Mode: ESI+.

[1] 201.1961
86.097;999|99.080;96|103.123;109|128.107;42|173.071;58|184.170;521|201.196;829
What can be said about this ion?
Level 2: C11H24N2O | [M+H]+ | CCCCCC(=O)NCCCCCN A positional isomer or stereoisomer could give the same spectrum. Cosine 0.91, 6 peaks. It comes off at 111 s.
Peak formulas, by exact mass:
201.196 = C11H25N2O+ precursor
184.170 = C11H22NO+ (loss of NH3)
128.107 = C7H14NO+ from *CNC(=O)CCCCC
103.123 = C5H15N2+ from *NCCCCCN
99.080 = C6H11O+ from *C(=O)CCCCC
86.097 = C5H12N+ from *CCCCCN

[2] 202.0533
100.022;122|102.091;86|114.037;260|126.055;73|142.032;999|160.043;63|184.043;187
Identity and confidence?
Best ion formula, uncertain: C8H12NO3S+. Confidence 0.74. It comes off at 34 s.
Peak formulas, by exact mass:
184.043 = C8H10NO2S+ (loss of H2O)
160.043 = C6H10NO2S+ (loss of C2H2O)
142.032 = C6H8NOS+ (loss of C2H4O2)
126.055 = C6H8NO2+ (loss of C2H4OS)
114.037 = C5H8NS+ (loss of C3H4O3)
102.091 = C5H12NO+ (loss of C3O2S)
100.022 = C4H6NS+

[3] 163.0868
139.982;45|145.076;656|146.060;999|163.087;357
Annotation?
The ion is C9H11N2O+. Confidence 1.00. It comes off at 38 s.
Peak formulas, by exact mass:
163.087 = C9H11N2O+ precursor
146.060 = C9H8NO+ (loss of NH3)
145.076 = C9H9N2+ (loss of H2O)

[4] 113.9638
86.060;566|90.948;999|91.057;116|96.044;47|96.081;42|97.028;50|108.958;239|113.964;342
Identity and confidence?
Unassigned. It comes off at 47 s.

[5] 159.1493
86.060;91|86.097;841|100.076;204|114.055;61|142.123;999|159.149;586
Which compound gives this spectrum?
Best structure, with high confidence: C3:0 Cadaverine, CCC(=O)NCCCCCN (C8H18N2O, [M+H]+). Confidence 0.94. It comes off at 24 s.
Chance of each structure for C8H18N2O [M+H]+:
C3:0 Cadaverine, CCC(=O)NCCCCCN, p=0.94
something else, p=0.06
Peak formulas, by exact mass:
159.149 = C8H19N2O+ precursor
142.123 = C8H16NO+ (loss of NH3)
100.076 = C5H10NO+ from *CCNC(=O)CC
86.097 = C5H12N+ from *CCCCCN
86.060 = C4H8NO+ from *CNC(=O)CC

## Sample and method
Species: Homo sapiens
Acquired on: Q Exactive
Preparation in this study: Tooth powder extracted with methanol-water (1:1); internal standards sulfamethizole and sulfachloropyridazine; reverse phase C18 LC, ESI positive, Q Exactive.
Material: tooth powder
Extract: methanol-water (1:1)
Method: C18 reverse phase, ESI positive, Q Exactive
Clinical group: no disease reported
Study: phase2 1000 teeth
Keywords: Teeth, Stains
